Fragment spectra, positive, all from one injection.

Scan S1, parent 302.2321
# small, up to 8%
270.1136 151.1472 [C11H19+] 133.0988 129.0883 97.0983 83.0830
# medium, 8 to 33%
229.1785 [C13H25O3+ loss of C3H7NO] 212.2002 [C13H26NO+ loss of C3H6O3] 211.1683 [C13H23O2+ loss of C3H9NO2] 195.1735 [C13H23O+] 177.1635 [C13H21+] 109.0985 95.0829
# large, over 33%
285.2048 [C16H29O4+ loss of NH3] 228.1948 [C13H26NO2+ loss of C3H6O2] 210.1842 [C13H24NO+ loss of C3H8O3] 193.1578 [C13H21O+] 175.1473 [C13H19+]
Assignment: Ion formula C16H32NO4+; adduct and structure open. (p = 0.93). RT 6.5 min.

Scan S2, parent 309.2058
# small, up to 8%
292.1981 277.1786 254.1460 217.1217 207.1374 [C13H19O2+] 203.1061 175.1112 [C12H15O+] 133.1007
# medium, 8 to 33%
291.1946 [C18H27O3+ loss of H2O] 235.1673 [C15H23O2+ loss of C3H6O2] 235.1324 [C14H19O3+ loss of C4H10O] 221.1165 [C13H17O3+ loss of C5H12O] 193.1217 [C12H17O2+] 179.1061 [C11H15O2+] 161.0956 [C11H13O+] 57.0695 [C4H9+]
# large, over 33%
309.2052 [C18H29O4+ (precursor)] 253.1427 [C14H21O4+ loss of C4H8]
Assignment: Ion formula C18H29O4+; adduct and structure open. (p = 0.98). RT 9.1 min.

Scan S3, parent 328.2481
# small, up to 8%
311.2416 177.1310 159.1204 153.1269 141.0905 135.1164 [C10H15+] 123.0799 [C8H11O+] 99.0799 98.0959 95.0850
# medium, 8 to 33%
328.2472 [C18H34NO4+ (precursor)] 310.2368 [C18H32NO3+ loss of H2O] 140.1065 [C8H14NO+]
# large, over 33%
176.1275 [C8H18NO3+] 158.1170 [C8H16NO2+]
Assignment: C18H33NO4, [M+H]+, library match (level 2). SMILES CC(C)CC1NC(=O)CCCCCCCC(C)OC(=O)CC1O Regioisomers cannot be ruled out by MS2. RT 7.8 min.

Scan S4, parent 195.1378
# small, up to 8%
177.1267 [C12H17O+ loss of H2O] 167.1424 [C11H19O+ loss of CO] 159.1163 [C12H15+ loss of 2 H2O] 153.1268 [C10H17O+ loss of C2H2O] 149.1319 [C11H17+ loss of CH2O2] 137.0955 135.1162 [C10H15+ loss of C2H4O2] 135.0800 111.0799 [C7H11O+ loss of C5H8O] 109.0642 95.0850 93.0693 89.0592 57.0695 [C4H9+]
# medium, 8 to 33%
139.0748 [C8H11O2+ loss of C4H8] 127.0748 [C7H11O2+ loss of C5H8]
# large, over 33%
195.1371 [C12H19O2+ (precursor)]
Assignment: Ion formula C12H19O2+; adduct and structure open. (p = 1.00). RT 7.6 min.

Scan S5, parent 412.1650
# small, up to 8%
394.1539 [C25H20N3O2+ loss of H2O] 289.1154 261.1014 [C17H13N2O+] 91.0538 [C7H7+ benzyl/tropylium]
# medium, 8 to 33%
288.1122 [C18H14N3O+] 279.1317 107.0486 [C7H7O+ hydroxybenzyl]
# large, over 33%
412.1642 [C25H22N3O3+ (precursor)] 278.1279 [C17H16N3O+]
Assignment: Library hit: Coelenteramide; C25H21N3O3; [M+H]+; c1(-c2ccc(O)cc2)cnc(N=C(O)Cc2ccc(O)cc2)c(Cc2ccccc2)n1. RT 6.8 min.

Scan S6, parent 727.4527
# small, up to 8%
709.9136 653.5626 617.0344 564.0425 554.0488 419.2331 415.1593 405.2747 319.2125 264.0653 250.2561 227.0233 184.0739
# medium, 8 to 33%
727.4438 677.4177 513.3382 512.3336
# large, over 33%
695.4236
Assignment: Unassigned. RT 8.6 min.

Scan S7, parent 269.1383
# small, up to 8%
251.1223 241.1557 241.1205 227.1432 219.1002 195.0657 191.1063 157.0488 [C7H9O4+] 153.0907 111.0436
# medium, 8 to 33%
181.0854 [C10H13O3+ loss of C4H8O2] 181.0490 [C9H9O4+ loss of C5H12O] 153.0542 [C8H9O3+] 115.0385 [C5H7O3+]
# large, over 33%
237.1114 [C13H17O4+ loss of CH4O] 213.1115 [C11H17O4+ loss of C3H4O] 209.1166 [C12H17O3+ loss of C2H4O2]
Assignment: Ion C14H21O5+, likely [M+H]+ of C14H20O5; structure open. (p = 0.96). RT 9.1 min.
Ranked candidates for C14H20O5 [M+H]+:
- methyl 5-(4,4-dimethyl-2,6-dioxocyclohexyl)-5-oxopentanoate, COC(=O)CCCC(=O)C1C(=O)CC(C)(C)CC1=O, p=17%
- COC(=O)CC1CCOC(=O)C12CC(C)(C)CC2=O, p=12%
- COC(=O)CCC(O)=C1C(=O)CC(C)(C)C(C)C1=O (in silico), p=4%
- not listed, p=67%

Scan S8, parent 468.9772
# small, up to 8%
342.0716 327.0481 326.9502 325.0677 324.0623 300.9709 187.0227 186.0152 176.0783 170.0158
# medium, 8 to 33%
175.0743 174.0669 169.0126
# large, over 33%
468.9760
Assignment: Unassigned. RT 7.0 min.

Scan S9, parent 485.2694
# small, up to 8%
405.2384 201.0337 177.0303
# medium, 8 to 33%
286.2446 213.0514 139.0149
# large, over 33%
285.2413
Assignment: Unassigned. RT 8.6 min.

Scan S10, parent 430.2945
# small, up to 8%
412.2840 [C26H38NO3+ loss of H2O] 124.0753 [C7H10NO+]
# medium, 8 to 33%
336.2522 [C20H34NO3+ loss of C6H6O] 142.0858 [C7H12NO2+] 135.0799 [C9H11O+] 126.0908 [C7H12NO+] 121.1007 [C9H13+] 121.0643 [C8H9O+] 119.0851 [C9H11+] 109.1006 [C8H13+] 109.0643 [C7H9O+] 107.0849 [C8H11+] 95.0486 [C6H7O+] 93.0694 [C7H9+] 81.0330 [C5H5O+]
# large, over 33%
430.2941 [C26H40NO4+ (precursor)] 112.0752 [C6H10NO+] 96.0802 [C6H10N+]
Assignment: Ion formula C26H40NO4+; adduct and structure open. (p = 1.00). RT 6.9 min.

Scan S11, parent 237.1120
# small, up to 8%
195.1012 [C11H15O3+ loss of C2H2O] 182.0525 177.0905 163.0385 [C9H7O3+ loss of C4H10O] 139.0385 [C7H7O3+ loss of C6H10O] 135.0436 129.0542 [C6H9O3+] 125.0592 125.0229 [C6H5O3+] 111.0800 [C7H11O+] 111.0436 [C6H7O2+] 57.0695
# medium, 8 to 33%
219.1010 [C13H15O3+ loss of H2O] 191.1062 [C12H15O2+ loss of CH2O2] 153.0542 [C8H9O3+ loss of C5H8O]
# large, over 33%
237.1113 [C13H17O4+ (precursor)] 209.1166 [C12H17O3+ loss of CO] 181.0490 [C9H9O4+ loss of C4H8]
Assignment: Ion formula C13H17O4+; adduct and structure open. (p = 1.00). RT 9.0 min.

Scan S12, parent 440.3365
# small, up to 8%
404.3154 [C25H42NO3+ loss of 2 H2O] 404.2737 378.3348 [C24H44NO2+ loss of CH2O3] 377.1954 359.1824 330.2765 313.2473 268.2251 [C16H30NO2+] 238.1800 [C14H24NO2+] 184.1322 [C10H18NO2+] 155.1061 [C9H15O2+] 137.0954 [C9H13O+] 109.1002 [C8H13+] 102.0545 [C4H8NO2+]
# medium, 8 to 33%
422.3239 [C25H44NO4+ loss of H2O] 366.2979 [C22H40NO3+ loss of C3H6O2] 348.2877 [C22H38NO2+ loss of C3H8O3]
# large, over 33%
440.3350 [C25H46NO5+ (precursor)]
Assignment: Ion formula C25H46NO5+; adduct and structure open. (p = 0.97). RT 7.0 min.

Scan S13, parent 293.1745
# small, up to 8%
238.1146 219.1008 [C13H15O3+ loss of C4H10O] 191.1060 167.1062 153.0541
# medium, 8 to 33%
293.1732 [C17H25O4+ (precursor)] 265.1790 [C16H25O3+ loss of CO] 181.0489 [C9H9O4+]
# large, over 33%
237.1113 [C13H17O4+ loss of C4H8] 209.1165 [C12H17O3+ loss of C5H8O]
Assignment: Ion C17H25O4+, likely [M+H]+ of C17H24O4; structure open. (p = 0.82). RT 9.0 min.

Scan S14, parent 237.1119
# small, up to 8%
219.1736 219.1006 [C13H15O3+ loss of H2O] 205.1218 195.1011 181.1216 179.1420 177.1630 177.1264 177.0902 163.1112 111.0799
# medium, 8 to 33%
191.1060 [C12H15O2+ loss of CH2O2] 181.0489 [C9H9O4+ loss of C4H8] 153.0541 [C8H9O3+ loss of C5H8O] 111.0435 [C6H7O2+]
# large, over 33%
237.1088 [C13H17O4+ (precursor)] 209.1164 [C12H17O3+ loss of CO]
Assignment: Ion formula C13H17O4+; adduct and structure open. (p = 0.99). RT 8.1 min.

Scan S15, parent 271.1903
# small, up to 8%
169.1582 151.1475 103.0384 95.0850 [C7H11+] 57.0695
# medium, 8 to 33%
214.1193 123.0799 [C8H11O+] 113.0956 [C7H13O+]
# large, over 33%
271.1896 [C15H27O4+ (precursor)] 215.1270 [C11H19O4+ loss of C4H8] 197.1530 [C12H21O2+ loss of C3H6O2] 141.0905 [C8H13O2+]
Assignment: Ion C15H27O4+, likely [M+H]+ of C15H26O4; structure open. (p = 0.75). RT 8.2 min.

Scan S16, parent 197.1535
# small, up to 8%
191.0488 187.0537 185.0381 179.1425 [C12H19O+ loss of H2O] 179.1064 169.1008 151.0750 139.1117 111.0800 109.1009 95.0851 [C7H11+]
# medium, 8 to 33%
151.1477 [C11H19+ loss of CH2O2] 137.1320 [C10H17+ loss of C2H4O2] 123.0800 [C8H11O+ loss of C4H10O] 57.0696 [C4H9+]
# large, over 33%
197.1531 [C12H21O2+ (precursor)] 155.1426 [C10H19O+ loss of C2H2O] 141.0906 [C8H13O2+ loss of C4H8]
Assignment: Ion formula C12H21O2+; adduct and structure open. (p = 0.99). RT 8.5 min.

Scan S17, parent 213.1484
# medium, 8 to 33%
198.1025 185.1310 185.0953 171.1378 [C10H19O2+ loss of C2H2O] 171.1165 171.0794 157.1007 139.0746 [C8H11O2+ loss of C4H10O] 57.0694 [C4H9+]
# large, over 33%
213.1467 [C12H21O3+ (precursor)] 195.1373 [C12H19O2+ loss of H2O] 127.0747 [C7H11O2+ loss of C5H10O]
Assignment: Ion C12H21O3+, likely [M+H]+ of C12H20O3; structure open. (p = 0.93). RT 7.7 min.

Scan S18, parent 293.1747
# small, up to 8%
275.1401 265.1800 265.1213 261.1473 [C16H21O3+ loss of CH4O] 261.1095 247.1294 233.1510 219.1006 [C13H15O3+ loss of C4H10O] 209.1171 [C12H17O3+ loss of C5H8O] 205.1214 [C13H17O2+ loss of C4H8O2] 181.0493 [C9H9O4+]
# medium, 8 to 33%
247.1682 [C16H23O2+ loss of CH2O2] 237.1105 [C13H17O4+ loss of C4H8] 233.1151 219.1370 [C14H19O2+ loss of C3H6O2] 111.0798 [C7H11O+]
# large, over 33%
293.1757 [C17H25O4+ (precursor)] 275.1633 [C17H23O3+ loss of H2O]
Assignment: Ion formula C17H25O4+; adduct and structure open. (p = 0.99). RT 8.2 min.

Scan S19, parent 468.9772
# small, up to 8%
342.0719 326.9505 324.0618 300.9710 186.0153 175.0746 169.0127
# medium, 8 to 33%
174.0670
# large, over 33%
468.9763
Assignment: Not annotated. RT 7.0 min.

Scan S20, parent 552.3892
# small, up to 8%
517.3699 516.3661 [C31H50NO5+ loss of 2 H2O] 479.3541 478.3510 [C28H48NO5+ loss of C3H6O2] 293.1933 237.1671 156.1013 [C8H14NO2+] 123.0799
# medium, 8 to 33%
535.3804 534.3768 [C31H52NO6+ loss of H2O] 311.2035 292.1897 [C17H26NO3+] 236.1637 [C14H22NO2+]
# large, over 33%
552.3874 [C31H54NO7+ (precursor)] 310.2001 [C17H28NO4+]
Assignment: Ion formula probably C31H54NO7+. (p = 0.84). RT 7.7 min.

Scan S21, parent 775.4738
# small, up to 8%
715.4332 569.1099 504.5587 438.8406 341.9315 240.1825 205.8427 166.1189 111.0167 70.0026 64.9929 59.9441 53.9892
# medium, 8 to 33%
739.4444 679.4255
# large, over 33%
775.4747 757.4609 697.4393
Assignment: Not annotated. RT 7.1 min.

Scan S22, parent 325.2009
# medium, 8 to 33%
293.1745 [C17H25O4+ loss of CH4O] 279.1945 [C17H27O3+ loss of CH2O2] 275.1636 [C17H23O3+ loss of CH6O2] 239.1265 [C13H19O4+ loss of C5H10O] 225.1108 [C12H17O4+] 223.1315 [C13H19O3+] 193.0853 [C11H13O3+] 191.1064 [C12H15O2+] 183.0644 [C9H11O4+] 179.1064 [C11H15O2+] 165.0907 [C10H13O2+] 135.0435 [C8H7O2+] 57.0695 [C4H9+]
# large, over 33%
269.1374 [C14H21O5+ loss of C4H8] 237.1111 [C13H17O4+ loss of C5H12O] 209.1166 [C12H17O3+] 167.0697 [C9H11O3+] 153.0541 [C8H9O3+]
Assignment: Ion formula C18H29O5+; adduct and structure open. (p = 0.95). RT 8.8 min.

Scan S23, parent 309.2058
# medium, 8 to 33%
281.2102 [C17H29O3+ loss of CO] 235.1320 [C14H19O3+ loss of C4H10O] 209.1165 [C12H17O3+] 203.1060 197.0803 [C10H13O4+] 179.1061 [C11H15O2+] 165.0540 [C9H9O3+] 137.0592 [C8H9O2+] 115.0385 [C5H7O3+] 57.0695 [C4H9+]
# large, over 33%
309.2060 [C18H29O4+ (precursor)] 291.1946 [C18H27O3+ loss of H2O] 277.1789 [C17H25O3+ loss of CH4O] 253.1426 [C14H21O4+ loss of C4H8] 249.1841 [C16H25O2+ loss of C2H4O2] 221.1165 [C13H17O3+ loss of C5H12O] 193.1217 [C12H17O2+] 175.1111 [C12H15O+]
Assignment: Ion formula C18H29O4+; adduct and structure open. (p = 0.93). RT 8.8 min.

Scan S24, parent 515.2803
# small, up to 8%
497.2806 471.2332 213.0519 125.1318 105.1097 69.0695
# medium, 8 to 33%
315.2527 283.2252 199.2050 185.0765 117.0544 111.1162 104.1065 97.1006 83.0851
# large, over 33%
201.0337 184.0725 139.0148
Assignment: No confident match or formula. RT 8.3 min.

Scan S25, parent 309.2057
# small, up to 8%
291.1617 249.1828 217.1210 207.1368 [C13H19O2+] 203.1058 175.1108 [C12H15O+] 133.1004 [C10H13+]
# medium, 8 to 33%
277.1782 [C17H25O3+ loss of CH4O] 235.1667 235.1315 [C14H19O3+ loss of C4H10O] 221.1161 [C13H17O3+ loss of C5H12O] 193.1214 [C12H17O2+] 179.1058 [C11H15O2+] 161.0954 [C11H13O+] 57.0694 [C4H9+]
# large, over 33%
309.2059 [C18H29O4+ (precursor)] 291.1940 [C18H27O3+ loss of H2O] 253.1422 [C14H21O4+ loss of C4H8]
Assignment: Ion formula C18H29O4+; adduct and structure open. (p = 0.98). RT 9.2 min.

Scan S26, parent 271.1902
# small, up to 8%
216.1305 201.1116 [C10H17O4+ loss of C5H10] 159.1011 [C8H15O3+] 123.0800 117.0541 113.0592 [C6H9O2+]
# medium, 8 to 33%
197.1531 [C12H21O2+ loss of C3H6O2] 141.0905 [C8H13O2+] 57.0695 [C4H9+]
# large, over 33%
271.1896 [C15H27O4+ (precursor)] 215.1272 [C11H19O4+ loss of C4H8]
Assignment: Ion C15H27O4+, likely [M+H]+ of C15H26O4; structure open. (p = 0.87). RT 9.0 min.

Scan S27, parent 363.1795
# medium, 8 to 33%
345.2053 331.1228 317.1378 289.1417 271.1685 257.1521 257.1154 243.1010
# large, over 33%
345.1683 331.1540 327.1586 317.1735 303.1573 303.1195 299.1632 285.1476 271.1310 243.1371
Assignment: Not annotated. RT 6.3 min.

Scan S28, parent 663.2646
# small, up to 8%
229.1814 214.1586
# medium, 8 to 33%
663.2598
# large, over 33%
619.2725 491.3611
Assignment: No confident match or formula. RT 7.0 min.

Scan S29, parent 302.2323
# small, up to 8%
151.1476 [C11H19+] 137.0954 [C9H13O+] 133.1006 [C10H13+] 111.0798 [C7H11O+] 83.0850 [C6H11+]
# medium, 8 to 33%
229.1790 [C13H25O3+ loss of C3H7NO] 212.2001 [C13H26NO+ loss of C3H6O3] 211.1685 [C13H23O2+ loss of C3H9NO2] 195.1736 [C13H23O+] 177.1631 [C13H21+] 109.1006 [C8H13+] 97.1006 [C7H13+] 95.0850 [C7H11+]
# large, over 33%
285.2050 [C16H29O4+ loss of NH3] 228.1950 [C13H26NO2+ loss of C3H6O2] 210.1845 [C13H24NO+ loss of C3H8O3] 193.1581 [C13H21O+] 175.1475 [C13H19+]
Assignment: Ion formula C16H32NO4+; adduct and structure open. (p = 0.93). RT 6.7 min.

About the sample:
Source given for the study: environmental samples
Instrument: LTQ Orbitrap Elite
Material: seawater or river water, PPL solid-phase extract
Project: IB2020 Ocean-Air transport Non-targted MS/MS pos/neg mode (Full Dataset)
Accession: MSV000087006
